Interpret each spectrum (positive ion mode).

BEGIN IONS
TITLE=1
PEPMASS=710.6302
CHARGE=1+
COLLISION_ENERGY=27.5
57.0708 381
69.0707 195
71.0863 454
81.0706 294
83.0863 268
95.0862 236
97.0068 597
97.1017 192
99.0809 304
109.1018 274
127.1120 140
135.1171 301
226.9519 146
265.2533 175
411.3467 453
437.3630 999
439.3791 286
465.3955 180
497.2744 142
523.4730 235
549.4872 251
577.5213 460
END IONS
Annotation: triacylglycerol; TG 40:1; C43H80O6; [M+NH4]+. Eluted at 16.5 min.
Peak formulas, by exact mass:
  57.0708: C4H9+
  69.0707: C5H9+
  71.0863: C5H11+
  81.0706: C6H9+
  83.0863: C6H11+
  95.0862: C7H11+
  97.1017: C7H13+
  99.0809: C6H11O+
  109.1018: C8H13+
  127.1120: C8H15O+
  135.1171: C10H15+
  265.2533: C18H33O+
  411.3467: C25H47O4+
  437.3630: C27H49O4+
  439.3791: C27H51O4+
  465.3955: C29H53O4+
  523.4730: C33H63O4+
  577.5213: C37H69O4+

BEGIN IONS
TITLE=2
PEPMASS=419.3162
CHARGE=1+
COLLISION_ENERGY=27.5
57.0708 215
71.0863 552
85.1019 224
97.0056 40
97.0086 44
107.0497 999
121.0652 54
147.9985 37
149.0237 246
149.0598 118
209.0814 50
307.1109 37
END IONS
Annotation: Ion C26H43O4+, likely [M+H]+ of C26H42O4; structure open. Eluted at 16.5 min.
Peak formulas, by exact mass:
  57.0708: C4H9+
  71.0863: C5H11+
  85.1019: C6H13+
  107.0497: C7H7O+
  121.0652: C8H9O+
  149.0237: C8H5O3+
  149.0598: C9H9O2+
  209.0814: C11H13O4+

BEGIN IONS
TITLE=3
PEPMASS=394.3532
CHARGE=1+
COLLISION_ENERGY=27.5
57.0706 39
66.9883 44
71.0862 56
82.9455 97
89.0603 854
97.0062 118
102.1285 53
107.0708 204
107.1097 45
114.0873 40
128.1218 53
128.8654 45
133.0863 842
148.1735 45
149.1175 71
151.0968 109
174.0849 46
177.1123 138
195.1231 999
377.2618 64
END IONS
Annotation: Ion C21H48NO5+, likely [M+NH4]+ of C21H44O5; structure open. Likely class: Organooxygen compounds. Eluted at 16.5 min.
Structure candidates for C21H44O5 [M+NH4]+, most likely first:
  2-[2-[2-(2-tridecoxyethoxy)ethoxy]ethoxy]ethanol, CCCCCCCCCCCCCOCCOCCOCCOCCO (0.13)
  2-[2-[2-(2-tridecan-7-yloxyethoxy)ethoxy]ethoxy]ethanol, CCCCCCC(CCCCCC)OCCOCCOCCOCCO (0.06)
  CCCCCCCCCCCC(C)OCCOCCOCCOCCO (in silico) (0.04)
  other (0.77)
Peak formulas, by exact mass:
  71.0862: C5H11+
  107.0708: C4H11O3+
  149.1175: C7H17O3+
  151.0968: C6H15O4+
  195.1231: C8H19O5+

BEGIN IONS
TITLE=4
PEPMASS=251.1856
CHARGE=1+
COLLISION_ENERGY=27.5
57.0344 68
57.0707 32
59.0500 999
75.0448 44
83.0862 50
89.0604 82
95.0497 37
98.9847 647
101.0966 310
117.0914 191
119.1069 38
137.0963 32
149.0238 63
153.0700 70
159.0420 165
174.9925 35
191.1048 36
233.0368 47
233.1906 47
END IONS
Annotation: Ion C12H27O5+, likely [M+H]+ of C12H26O5; structure open. Eluted at 16.6 min.
Structure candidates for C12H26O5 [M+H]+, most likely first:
  Tetrapropylene glycol, CC(O)COC(C)COC(C)COC(C)CO (0.31)
  1-[2-[2-(2-hydroxypropoxy)propoxy]propoxy]propan-2-ol, CC(O)COCC(C)OCC(C)OCC(C)O (0.06)
  3-[3-[3-(3-hydroxypropoxy)propoxy]propoxy]propan-1-ol, OCCCOCCCOCCCOCCCO (0.05)
  CC(O)COC(C)COCC(C)OCC(C)O (0.03)
  other (0.55)
Peak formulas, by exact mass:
  57.0344: C3H5O+
  59.0500: C3H7O+
  75.0448: C3H7O2+
  83.0862: C6H11+
  89.0604: C4H9O2+
  101.0966: C6H13O+
  117.0914: C6H13O2+

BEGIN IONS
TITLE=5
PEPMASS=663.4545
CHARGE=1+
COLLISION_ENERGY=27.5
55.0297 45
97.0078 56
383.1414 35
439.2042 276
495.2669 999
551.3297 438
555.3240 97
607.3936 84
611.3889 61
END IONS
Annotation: Level 2: Tris(2,4-di-tert-butylphenyl)phosphate | C42H63O4P | [M+H]+ | CC(C)(C)c1ccc(OP(=O)(Oc2ccc(C(C)(C)C)cc2C(C)(C)C)Oc2ccc(C(C)(C)C)cc2C(C)(C)C)c(C(C)(C)C)c1. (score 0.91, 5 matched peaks). Eluted at 16.6 min.
Peak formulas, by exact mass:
  383.1414: C22H24O4P+
  439.2042: C26H32O4P+
  495.2669: C30H40O4P+
  551.3297: C34H48O4P+
  607.3936: C38H56O4P+ loss of C4H8

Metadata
Mass spectrometer: Thermo Q Exactive Orbitrap
Method: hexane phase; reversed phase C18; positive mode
Run type: blank
Title: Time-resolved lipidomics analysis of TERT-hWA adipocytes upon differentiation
